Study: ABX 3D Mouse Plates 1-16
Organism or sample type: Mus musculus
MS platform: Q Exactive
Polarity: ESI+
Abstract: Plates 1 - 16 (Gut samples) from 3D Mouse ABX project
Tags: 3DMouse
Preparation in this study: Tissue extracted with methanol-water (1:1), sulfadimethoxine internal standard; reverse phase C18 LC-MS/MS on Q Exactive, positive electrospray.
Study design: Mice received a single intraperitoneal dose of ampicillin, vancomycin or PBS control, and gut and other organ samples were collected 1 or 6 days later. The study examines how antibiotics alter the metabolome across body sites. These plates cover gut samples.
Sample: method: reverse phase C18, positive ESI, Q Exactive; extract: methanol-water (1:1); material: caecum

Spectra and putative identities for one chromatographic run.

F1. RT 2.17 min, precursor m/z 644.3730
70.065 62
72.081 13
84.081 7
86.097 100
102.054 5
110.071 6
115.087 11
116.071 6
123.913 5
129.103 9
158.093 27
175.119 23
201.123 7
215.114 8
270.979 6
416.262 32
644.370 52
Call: Likely formula C27H49N9O9 ([M+H]+, ion C27H50N9O9+). (p = 0.96).
Fragment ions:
644.370: precursor
215.114: C8H15N4O3+
201.123: C9H17N2O3+
175.119: C6H15N4O2+
158.093: C6H12N3O2+
129.103: C6H13N2O+
116.071: C5H10NO2+
115.087: C5H11N2O+
110.071: C5H8N3+
102.054: C4H8NO2+
86.097: C5H12N+
84.081: C5H10N+
72.081: C4H10N+
70.065: C4H8N+

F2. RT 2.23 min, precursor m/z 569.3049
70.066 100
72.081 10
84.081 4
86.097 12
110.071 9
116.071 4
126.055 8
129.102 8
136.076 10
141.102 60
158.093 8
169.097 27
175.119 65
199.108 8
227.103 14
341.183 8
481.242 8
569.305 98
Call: Likely formula C24H40N8O8 ([M+H]+, ion C24H41N8O8+). Likely class: Polypeptides. (p = 0.93).
Fragment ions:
569.305: precursor
481.242: C21H33N6O7+
341.183: C15H25N4O5+
199.108: C9H15N2O3+
175.119: C6H15N4O2+
169.097: C8H13N2O2+
158.093: C6H12N3O2+
141.102: C7H13N2O+
136.076: C8H10NO+
129.102: C6H13N2O+
126.055: C6H8NO2+
116.071: C5H10NO2+
110.071: C5H8N3+
86.097: C5H12N+
84.081: C5H10N+
72.081: C4H10N+
70.066: C4H8N+
Ranked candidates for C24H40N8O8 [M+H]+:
CC(N)C(=O)N1CCCC1C(=O)N1CCCC1C(=O)NC(CCC(=O)O)C(=O)NC(CCCNC(=N)N)C(=O)O (in silico), p=0.17
other, p=0.83

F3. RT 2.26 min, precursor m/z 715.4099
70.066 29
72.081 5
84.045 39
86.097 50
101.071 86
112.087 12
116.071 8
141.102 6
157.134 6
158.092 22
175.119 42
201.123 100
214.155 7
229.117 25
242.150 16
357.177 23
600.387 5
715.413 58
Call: Likely formula C30H54N10O10 ([M+H]+, ion C30H55N10O10+). Likely class: Polypeptides. (p = 0.95).
Fragment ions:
715.413: precursor
242.150: C11H20N3O3+
214.155: C10H20N3O2+
201.123: C9H17N2O3+
175.119: C6H15N4O2+
158.092: C6H12N3O2+
157.134: C8H17N2O+
141.102: C7H13N2O+
116.071: C5H10NO2+
112.087: C5H10N3+
101.071: C4H9N2O+
86.097: C5H12N+
84.045: C4H6NO+
72.081: C4H10N+
70.066: C4H8N+

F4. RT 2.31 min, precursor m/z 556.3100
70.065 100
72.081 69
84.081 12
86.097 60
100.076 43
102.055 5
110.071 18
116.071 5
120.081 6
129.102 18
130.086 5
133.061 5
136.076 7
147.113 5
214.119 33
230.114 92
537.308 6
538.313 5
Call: Likely formula C24H41N7O8 ([M+H]+, ion C24H42N7O8+). Likely class: Polypeptides. (p = 0.95).
Fragment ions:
230.114: C9H16N3O4+
214.119: C9H16N3O3+
147.113: C6H15N2O2+
136.076: C8H10NO+
133.061: C4H9N2O3+
130.086: C6H12NO2+
129.102: C6H13N2O+
120.081: C8H10N+
116.071: C5H10NO2+
110.071: C5H8N3+
102.055: C4H8NO2+
100.076: C5H10NO+
86.097: C5H12N+
84.081: C5H10N+
72.081: C4H10N+
70.065: C4H8N+

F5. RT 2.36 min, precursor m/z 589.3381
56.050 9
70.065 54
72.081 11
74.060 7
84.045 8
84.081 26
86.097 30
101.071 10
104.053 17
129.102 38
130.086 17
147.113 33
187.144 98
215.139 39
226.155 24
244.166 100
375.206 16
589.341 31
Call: Likely formula C26H48N6O7S ([M+H]+, ion C26H49N6O7S+). Likely class: Polypeptides. (p = 0.99).
Fragment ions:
589.341: precursor
375.206: C16H31N4O4S+
244.166: C11H22N3O3+
226.155: C11H20N3O2+
215.139: C10H19N2O3+
187.144: C9H19N2O2+
147.113: C6H15N2O2+
130.086: C6H12NO2+
129.102: C6H13N2O+
104.053: C4H10NS+
101.071: C4H9N2O+
86.097: C5H12N+
84.081: C5H10N+
84.045: C4H6NO+
74.060: C3H8NO+
72.081: C4H10N+
70.065: C4H8N+
56.050: C3H6N+

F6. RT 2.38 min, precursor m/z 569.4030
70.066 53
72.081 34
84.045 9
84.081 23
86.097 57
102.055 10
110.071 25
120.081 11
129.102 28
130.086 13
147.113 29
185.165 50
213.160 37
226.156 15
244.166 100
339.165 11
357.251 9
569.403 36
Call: Likely formula C28H52N6O6 ([M+H]+, ion C28H53N6O6+). Likely class: Polypeptides. (p = 0.97).
Fragment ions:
569.403: precursor
357.251: C17H33N4O4+
244.166: C11H22N3O3+
226.156: C11H20N3O2+
213.160: C11H21N2O2+
185.165: C10H21N2O+
147.113: C6H15N2O2+
130.086: C6H12NO2+
129.102: C6H13N2O+
120.081: C8H10N+
110.071: C5H8N3+
102.055: C4H8NO2+
86.097: C5H12N+
84.081: C5H10N+
84.045: C4H6NO+
72.081: C4H10N+
70.066: C4H8N+

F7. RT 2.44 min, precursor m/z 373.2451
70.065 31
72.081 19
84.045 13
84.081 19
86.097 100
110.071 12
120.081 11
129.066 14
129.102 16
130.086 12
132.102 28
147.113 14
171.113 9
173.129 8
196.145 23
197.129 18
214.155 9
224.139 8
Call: Likely formula C17H32N4O5 ([M+H]+, ion C17H33N4O5+). (p = 0.94).
Fragment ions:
224.139: C11H18N3O2+
214.155: C10H20N3O2+
197.129: C10H17N2O2+
196.145: C10H18N3O+
173.129: C8H17N2O2+
171.113: C8H15N2O2+
147.113: C6H15N2O2+
132.102: C6H14NO2+
130.086: C6H12NO2+
129.102: C6H13N2O+
129.066: C5H9N2O2+
120.081: C8H10N+
110.071: C5H8N3+
86.097: C5H12N+
84.081: C5H10N+
84.045: C4H6NO+
72.081: C4H10N+
70.065: C4H8N+

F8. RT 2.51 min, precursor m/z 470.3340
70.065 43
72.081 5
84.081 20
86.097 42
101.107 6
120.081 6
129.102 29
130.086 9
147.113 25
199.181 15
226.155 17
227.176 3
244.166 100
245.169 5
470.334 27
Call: Composition C23H44N5O5+; not identified further. Likely class: Polypeptides. (p = 1.00).
Fragment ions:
470.334: precursor
244.166: C11H22N3O3+
226.155: C11H20N3O2+
199.181: C11H23N2O+
147.113: C6H15N2O2+
130.086: C6H12NO2+
129.102: C6H13N2O+
120.081: C8H10N+
101.107: C5H13N2+
86.097: C5H12N+
84.081: C5H10N+
72.081: C4H10N+
70.065: C4H8N+

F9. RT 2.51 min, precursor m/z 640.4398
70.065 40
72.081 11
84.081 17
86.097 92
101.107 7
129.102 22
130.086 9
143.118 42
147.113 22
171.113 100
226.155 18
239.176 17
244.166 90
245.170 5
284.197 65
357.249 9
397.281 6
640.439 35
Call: Likely formula C31H57N7O7 ([M+H]+, ion C31H58N7O7+). (p = 0.98).
Fragment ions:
640.439: precursor
397.281: C20H37N4O4+
357.249: C17H33N4O4+
284.197: C14H26N3O3+
244.166: C11H22N3O3+
239.176: C13H23N2O2+
226.155: C11H20N3O2+
171.113: C8H15N2O2+
147.113: C6H15N2O2+
143.118: C7H15N2O+
130.086: C6H12NO2+
129.102: C6H13N2O+
101.107: C5H13N2+
86.097: C5H12N+
84.081: C5H10N+
72.081: C4H10N+
70.065: C4H8N+

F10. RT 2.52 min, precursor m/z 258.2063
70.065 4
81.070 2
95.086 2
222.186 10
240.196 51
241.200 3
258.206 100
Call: Likely formula C14H27NO3 ([M+H]+, ion C14H28NO3+). (p = 0.95).
Fragment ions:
258.206: precursor
240.196: C14H26NO2+
222.186: C14H24NO+
70.065: C4H8N+
Ranked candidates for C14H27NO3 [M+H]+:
CC1NC(CCCCCCCC(=O)O)CCC1O, p=0.21
other, p=0.79

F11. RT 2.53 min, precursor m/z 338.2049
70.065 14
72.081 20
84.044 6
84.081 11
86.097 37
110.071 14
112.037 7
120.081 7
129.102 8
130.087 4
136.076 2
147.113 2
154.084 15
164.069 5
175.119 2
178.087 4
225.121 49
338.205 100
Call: Likely formula C15H29N3O4 ([M+Na]+, ion C15H29N3NaO4+). (p = 0.97).
Fragment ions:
338.205: precursor
225.121: C9H18N2NaO3+
178.087: C10H12NO2+
164.069: C7H11NNaO2+
154.084: C6H13NNaO2+
147.113: C6H15N2O2+
136.076: C8H10NO+
130.087: C6H12NO2+
129.102: C6H13N2O+
120.081: C8H10N+
112.037: C3H7NNaO2+
110.071: C5H8N3+
86.097: C5H12N+
84.081: C5H10N+
84.044: C4H6NO+
72.081: C4H10N+
70.065: C4H8N+

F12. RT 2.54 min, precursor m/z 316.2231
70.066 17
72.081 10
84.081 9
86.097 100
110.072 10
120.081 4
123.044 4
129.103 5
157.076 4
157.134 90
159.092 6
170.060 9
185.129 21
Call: Likely formula C15H29N3O4 ([M+H]+, ion C15H30N3O4+). (p = 0.96).
Fragment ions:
185.129: C9H17N2O2+
170.060: C11H8NO+
159.092: C10H11N2+
157.134: C8H17N2O+
157.076: C10H9N2+
129.103: C6H13N2O+
123.044: C7H7O2+
120.081: C8H10N+
110.072: C5H8N3+
86.097: C5H12N+
84.081: C5H10N+
72.081: C4H10N+
70.066: C4H8N+
Ranked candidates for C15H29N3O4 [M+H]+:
Ala-Ile-Ile, CCC(C)C(NC(=O)C(NC(=O)C(C)N)C(C)CC)C(=O)O, p=0.08
Ala-Ile-Leu, CCC(C)C(NC(=O)C(C)N)C(=O)NC(CC(C)C)C(=O)O, p=0.06
Ala-Leu-Ile, CCC(C)C(NC(=O)C(CC(C)C)NC(=O)C(C)N)C(=O)O, p=0.05
Ala-Leu-Leu, CC(C)CC(NC(=O)C(CC(C)C)NC(=O)C(C)N)C(=O)O, p=0.03
other, p=0.78

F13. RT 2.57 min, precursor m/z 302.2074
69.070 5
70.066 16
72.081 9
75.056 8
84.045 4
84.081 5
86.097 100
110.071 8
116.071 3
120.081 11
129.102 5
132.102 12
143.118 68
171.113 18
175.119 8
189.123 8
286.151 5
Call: Likely formula C14H27N3O4 ([M+H]+, ion C14H28N3O4+). (p = 0.96).
Fragment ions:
189.123: C8H17N2O3+
171.113: C8H15N2O2+
143.118: C7H15N2O+
132.102: C6H14NO2+
129.102: C6H13N2O+
120.081: C8H10N+
110.071: C5H8N3+
86.097: C5H12N+
84.081: C5H10N+
84.045: C4H6NO+
75.056: C2H7N2O+
72.081: C4H10N+
70.066: C4H8N+
69.070: C5H9+
Ranked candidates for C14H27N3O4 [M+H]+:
Gly-Ile-Ile, CCC(C)C(NC(=O)C(NC(=O)CN)C(C)CC)C(=O)O, p=0.17
Gly-Leu-Ile, CCC(C)C(NC(=O)C(CC(C)C)NC(=O)CN)C(=O)O, p=0.05
Gly-Ile-Leu, CCC(C)C(NC(=O)CN)C(=O)NC(CC(C)C)C(=O)O, p=0.04
other, p=0.74

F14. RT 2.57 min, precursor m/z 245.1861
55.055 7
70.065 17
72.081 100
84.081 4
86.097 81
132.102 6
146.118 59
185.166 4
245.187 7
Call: Likely formula C12H24N2O3 ([M+H]+, ion C12H25N2O3+). Likely class: Carboxylic acids and derivatives. (p = 1.00).
Fragment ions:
245.187: precursor
185.166: C10H21N2O+
146.118: C7H16NO2+
132.102: C6H14NO2+
86.097: C5H12N+
72.081: C4H10N+
70.065: C4H8N+
55.055: C4H7+

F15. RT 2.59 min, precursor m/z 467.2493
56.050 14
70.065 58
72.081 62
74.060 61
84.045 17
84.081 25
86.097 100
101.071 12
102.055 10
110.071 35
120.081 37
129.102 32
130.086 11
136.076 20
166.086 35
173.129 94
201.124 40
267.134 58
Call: Likely formula C22H34N4O7 ([M+H]+, ion C22H35N4O7+). Likely class: Polypeptides. (p = 0.93).
Fragment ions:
267.134: C13H19N2O4+
201.124: C9H17N2O3+
173.129: C8H17N2O2+
166.086: C9H12NO2+
136.076: C8H10NO+
130.086: C6H12NO2+
129.102: C6H13N2O+
120.081: C8H10N+
110.071: C5H8N3+
102.055: C4H8NO2+
101.071: C4H9N2O+
86.097: C5H12N+
84.081: C5H10N+
84.045: C4H6NO+
74.060: C3H8NO+
72.081: C4H10N+
70.065: C4H8N+
56.050: C3H6N+

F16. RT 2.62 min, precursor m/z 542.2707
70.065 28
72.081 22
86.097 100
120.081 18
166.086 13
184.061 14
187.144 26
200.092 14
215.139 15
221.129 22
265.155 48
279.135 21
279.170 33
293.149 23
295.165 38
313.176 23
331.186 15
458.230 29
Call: Likely formula C25H39N3O10 ([M+H]+, ion C25H40N3O10+). Likely class: Carboxylic acids and derivatives. (p = 0.94).
Fragment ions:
458.230: C24H32N3O6+
331.186: C15H27N2O6+
313.176: C15H25N2O5+
295.165: C15H23N2O4+
293.149: C15H21N2O4+
279.170: C15H23N2O3+
279.135: C14H19N2O4+
265.155: C14H21N2O3+
221.129: C12H17N2O2+
215.139: C10H19N2O3+
200.092: C9H14NO4+
187.144: C9H19N2O2+
184.061: C8H10NO4+
166.086: C9H12NO2+
120.081: C8H10N+
86.097: C5H12N+
72.081: C4H10N+
70.065: C4H8N+
Ranked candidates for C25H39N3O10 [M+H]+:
CC(C)CC(NC(=O)C(NCC(=O)C(O)C(O)C(O)CO)C(C)O)C(=O)NC(Cc1ccccc1)C(=O)O (in silico), p=0.16
CCC(C)C(NC(=O)C(NCC(=O)C(O)C(O)C(O)CO)C(C)O)C(=O)NC(Cc1ccccc1)C(=O)O (in silico), p=0.03
other, p=0.81

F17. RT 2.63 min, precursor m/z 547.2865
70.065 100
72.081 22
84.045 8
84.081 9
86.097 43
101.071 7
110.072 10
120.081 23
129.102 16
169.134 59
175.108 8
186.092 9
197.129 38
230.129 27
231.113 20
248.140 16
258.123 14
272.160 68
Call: Likely formula C26H38N6O7 ([M+H]+, ion C26H39N6O7+). (p = 0.91).
Fragment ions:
272.160: C12H22N3O4+
258.123: C14H16N3O2+
248.140: C13H18N3O2+
231.113: C13H15N2O2+
230.129: C13H16N3O+
197.129: C10H17N2O2+
186.092: C12H12NO+
175.108: C7H15N2O3+
169.134: C9H17N2O+
129.102: C6H13N2O+
120.081: C8H10N+
110.072: C5H8N3+
101.071: C4H9N2O+
86.097: C5H12N+
84.081: C5H10N+
84.045: C4H6NO+
72.081: C4H10N+
70.065: C4H8N+
Ranked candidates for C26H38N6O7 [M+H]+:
CC(C)C(NC(=O)C1CCCN1C(=O)C(Cc1ccccc1)NC(=O)C(N)CCC(N)=O)C(=O)NCC(=O)O (in silico), p=0.22
other, p=0.78

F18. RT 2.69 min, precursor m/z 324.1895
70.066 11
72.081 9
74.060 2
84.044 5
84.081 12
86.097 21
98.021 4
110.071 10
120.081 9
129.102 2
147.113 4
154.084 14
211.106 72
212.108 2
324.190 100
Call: Likely formula C14H27N3O4 ([M+Na]+, ion C14H27N3NaO4+). (p = 0.97).
Fragment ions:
324.190: precursor
211.106: C8H16N2NaO3+
154.084: C6H13NNaO2+
147.113: C6H15N2O2+
120.081: C8H10N+
110.071: C5H8N3+
98.021: C2H5NNaO2+
86.097: C5H12N+
84.081: C5H10N+
84.044: C4H6NO+
72.081: C4H10N+
70.066: C4H8N+

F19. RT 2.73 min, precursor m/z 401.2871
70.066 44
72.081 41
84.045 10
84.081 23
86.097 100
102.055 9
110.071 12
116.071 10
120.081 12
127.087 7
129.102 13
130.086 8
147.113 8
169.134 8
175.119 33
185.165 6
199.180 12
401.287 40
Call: [M+H]+ of C18H36N6O4. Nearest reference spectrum leucylisoleucylarginine, CCC(C)C(NC(=O)C(N)CC(C)C)C(=O)NC(CCCN=C(N)N)C(=O)O; the fit is partial, so an isomer is as likely. The spectrum does not separate it from leucylleucylarginine (CC(C)CC(N)C(=O)NC(CC(C)C)C(=O)NC(CCCN=C(N)N)C(=O)O). Class: Organic Polymers > Polypeptides.
Fragment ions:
401.287: precursor
199.180: C11H23N2O+
175.119: C6H15N4O2+
147.113: C6H15N2O2+
130.086: C6H12NO2+
129.102: C6H13N2O+
120.081: C8H10N+
116.071: C5H10NO2+
110.071: C5H8N3+
102.055: C4H8NO2+
86.097: C5H12N+
84.081: C5H10N+
84.045: C4H6NO+
72.081: C4H10N+
70.066: C4H8N+

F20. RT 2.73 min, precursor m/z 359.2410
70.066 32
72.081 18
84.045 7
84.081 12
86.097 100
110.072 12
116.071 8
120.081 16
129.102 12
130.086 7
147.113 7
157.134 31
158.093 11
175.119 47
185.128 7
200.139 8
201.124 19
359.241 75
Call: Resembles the [M+H]+ spectrum of leucylisoleucylarginine (CCC(C)C(NC(=O)C(N)CC(C)C)C(=O)NC(CCCN=C(N)N)C(=O)O, m/z 401.2871); the precursor differs by -C3H6. 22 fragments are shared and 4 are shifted. Likely C15H30N6O4, observed as [M+H]+. The scaffold is a hypothesis.
Fragment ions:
359.241: precursor
185.128: C9H17N2O2+
175.119: C6H15N4O2+
158.093: C6H12N3O2+
157.134: C8H17N2O+
147.113: C6H15N2O2+
130.086: C6H12NO2+
129.102: C6H13N2O+
120.081: C8H10N+
116.071: C5H10NO2+
110.072: C5H8N3+
86.097: C5H12N+
84.081: C5H10N+
84.045: C4H6NO+
72.081: C4H10N+
70.066: C4H8N+

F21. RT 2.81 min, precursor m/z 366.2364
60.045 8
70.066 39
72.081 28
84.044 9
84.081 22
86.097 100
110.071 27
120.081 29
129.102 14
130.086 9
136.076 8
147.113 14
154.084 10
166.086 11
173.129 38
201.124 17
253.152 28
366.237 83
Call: Likely formula C17H33N3O4 ([M+Na]+, ion C17H33N3NaO4+). (p = 0.96).
Fragment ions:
366.237: precursor
253.152: C11H22N2NaO3+
201.124: C9H17N2O3+
173.129: C8H17N2O2+
166.086: C9H12NO2+
154.084: C6H13NNaO2+
147.113: C6H15N2O2+
136.076: C8H10NO+
130.086: C6H12NO2+
129.102: C6H13N2O+
120.081: C8H10N+
110.071: C5H8N3+
86.097: C5H12N+
84.081: C5H10N+
84.044: C4H6NO+
72.081: C4H10N+
70.066: C4H8N+
60.045: C2H6NO+

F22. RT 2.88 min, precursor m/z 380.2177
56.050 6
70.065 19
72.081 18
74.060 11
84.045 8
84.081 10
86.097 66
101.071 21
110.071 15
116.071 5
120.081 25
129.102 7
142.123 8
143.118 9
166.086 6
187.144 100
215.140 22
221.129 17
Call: Likely formula C19H29N3O5 ([M+H]+, ion C19H30N3O5+). Likely class: Polypeptides. (p = 0.97).
Fragment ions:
221.129: C12H17N2O2+
215.140: C10H19N2O3+
187.144: C9H19N2O2+
166.086: C9H12NO2+
143.118: C7H15N2O+
142.123: C8H16NO+
129.102: C6H13N2O+
120.081: C8H10N+
116.071: C5H10NO2+
110.071: C5H8N3+
101.071: C4H9N2O+
86.097: C5H12N+
84.081: C5H10N+
84.045: C4H6NO+
74.060: C3H8NO+
72.081: C4H10N+
70.065: C4H8N+
56.050: C3H6N+
Ranked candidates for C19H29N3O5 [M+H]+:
Thr-Ile-Phe, CCC(C)C(NC(=O)C(N)C(C)O)C(=O)NC(Cc1ccccc1)C(=O)O, p=0.44
Thr-Leu-Phe, CC(C)CC(NC(=O)C(N)C(C)O)C(=O)NC(Cc1ccccc1)C(=O)O, p=0.07
other, p=0.49

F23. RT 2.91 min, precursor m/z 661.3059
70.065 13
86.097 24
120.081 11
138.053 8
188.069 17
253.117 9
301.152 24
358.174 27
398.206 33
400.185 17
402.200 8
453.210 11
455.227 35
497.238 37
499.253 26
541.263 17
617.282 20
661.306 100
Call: Likely formula C30H46N4O11 ([M+Na]+, ion C30H46N4NaO11+). Likely class: Carboxylic acids and derivatives. (p = 0.95).
Fragment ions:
661.306: precursor
499.253: C24H36N4NaO6+
402.200: C19H29N3NaO5+
400.185: C19H27N3NaO5+
398.206: C20H29N3NaO4+
358.174: C17H25N3NaO4+
253.117: C10H18N2NaO4+
188.069: C9H11NNaO2+
138.053: C5H9NNaO2+
120.081: C8H10N+
86.097: C5H12N+
70.065: C4H8N+
Ranked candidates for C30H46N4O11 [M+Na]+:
CC(C)CC(NC(=O)C(NCC(=O)C(O)C(O)C(O)CO)C(C)O)C(=O)NC(Cc1ccccc1)C(=O)N1CCCC1C(=O)O (in silico), p=0.15
other, p=0.85

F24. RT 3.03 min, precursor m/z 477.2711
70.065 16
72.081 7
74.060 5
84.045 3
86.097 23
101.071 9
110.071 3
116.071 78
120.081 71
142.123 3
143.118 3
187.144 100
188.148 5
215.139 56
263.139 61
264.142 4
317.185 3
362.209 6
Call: Likely formula C24H36N4O6 ([M+H]+, ion C24H37N4O6+). Likely class: Polypeptides. (p = 1.00).
Fragment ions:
362.209: C19H28N3O4+
263.139: C14H19N2O3+
215.139: C10H19N2O3+
187.144: C9H19N2O2+
120.081: C8H10N+
116.071: C5H10NO2+
101.071: C4H9N2O+
86.097: C5H12N+
74.060: C3H8NO+
72.081: C4H10N+
70.065: C4H8N+
Ranked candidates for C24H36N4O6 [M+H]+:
CCC(C)C(NC(=O)C(N)C(C)O)C(=O)NC(Cc1ccccc1)C(=O)N1CCCC1C(=O)O (in silico), p=0.19
CC(C)CC(NC(=O)C(N)C(C)O)C(=O)NC(Cc1ccccc1)C(=O)N1CCCC1C(=O)O (in silico), p=0.03
other, p=0.78

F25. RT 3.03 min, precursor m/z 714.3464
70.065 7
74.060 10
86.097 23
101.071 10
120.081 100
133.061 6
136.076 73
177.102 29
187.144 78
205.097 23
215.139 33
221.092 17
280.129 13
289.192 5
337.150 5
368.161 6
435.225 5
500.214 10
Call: Likely formula C34H47N7O10 ([M+H]+, ion C34H48N7O10+). (p = 0.94).
Fragment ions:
500.214: C24H30N5O7+
289.192: C17H25N2O2+
280.129: C13H18N3O4+
221.092: C11H13N2O3+
215.139: C10H19N2O3+
205.097: C11H13N2O2+
187.144: C9H19N2O2+
177.102: C10H13N2O+
136.076: C8H10NO+
133.061: C4H9N2O3+
120.081: C8H10N+
101.071: C4H9N2O+
86.097: C5H12N+
74.060: C3H8NO+
70.065: C4H8N+

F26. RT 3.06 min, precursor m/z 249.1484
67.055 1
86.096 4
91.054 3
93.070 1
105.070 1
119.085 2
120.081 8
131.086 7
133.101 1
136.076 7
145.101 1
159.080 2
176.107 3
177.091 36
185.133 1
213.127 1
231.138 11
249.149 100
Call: Level 4: C15H21O3+.
Fragment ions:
249.149: precursor
231.138: C15H19O2+
213.127: C15H17O+
177.091: C11H13O2+
159.080: C11H11O+
145.101: C11H13+
131.086: C10H11+
119.085: C9H11+
93.070: C7H9+
91.054: C7H7+

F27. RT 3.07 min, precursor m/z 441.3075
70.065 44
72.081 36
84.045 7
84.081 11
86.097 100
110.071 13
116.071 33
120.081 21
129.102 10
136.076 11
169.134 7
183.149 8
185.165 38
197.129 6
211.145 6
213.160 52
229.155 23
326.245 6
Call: Likely formula C22H40N4O5 ([M+H]+, ion C22H41N4O5+). (p = 0.99).
Fragment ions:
326.245: C17H32N3O3+
229.155: C11H21N2O3+
213.160: C11H21N2O2+
211.145: C11H19N2O2+
197.129: C10H17N2O2+
185.165: C10H21N2O+
183.149: C10H19N2O+
169.134: C9H17N2O+
136.076: C8H10NO+
129.102: C6H13N2O+
120.081: C8H10N+
116.071: C5H10NO2+
110.071: C5H8N3+
86.097: C5H12N+
84.081: C5H10N+
84.045: C4H6NO+
72.081: C4H10N+
70.065: C4H8N+

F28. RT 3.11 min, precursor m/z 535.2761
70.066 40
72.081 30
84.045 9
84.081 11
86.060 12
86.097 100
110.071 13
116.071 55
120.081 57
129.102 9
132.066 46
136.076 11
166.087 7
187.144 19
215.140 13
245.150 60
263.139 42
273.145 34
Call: Composition C26H39N4O8+; not identified further. (p = 0.94).
Fragment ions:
273.145: C12H21N2O5+
263.139: C14H19N2O3+
245.150: C11H21N2O4+
215.140: C10H19N2O3+
187.144: C9H19N2O2+
166.087: C9H12NO2+
136.076: C8H10NO+
132.066: C5H10NO3+
129.102: C6H13N2O+
120.081: C8H10N+
116.071: C5H10NO2+
110.071: C5H8N3+
86.097: C5H12N+
86.060: C4H8NO+
84.081: C5H10N+
84.045: C4H6NO+
72.081: C4H10N+
70.066: C4H8N+

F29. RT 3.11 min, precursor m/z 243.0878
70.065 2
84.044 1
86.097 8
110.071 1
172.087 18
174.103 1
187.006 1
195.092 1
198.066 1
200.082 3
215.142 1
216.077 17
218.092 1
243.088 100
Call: lumichrome, Cc1cc2nc3[nH]c(=O)[nH]c(=O)c3nc2cc1C; C12H10N4O2, [M+H]+. No standard was run. Likely class: Pteridines and derivatives. (p = 0.92).
Fragment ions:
243.088: precursor
216.077: C11H10N3O2+
200.082: C11H10N3O+
198.066: C11H8N3O+
172.087: C10H10N3+
84.044: C4H6NO+
Ranked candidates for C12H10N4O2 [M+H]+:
lumichrome, Cc1cc2nc3[nH]c(=O)[nH]c(=O)c3nc2cc1C, p=0.92
other, p=0.08
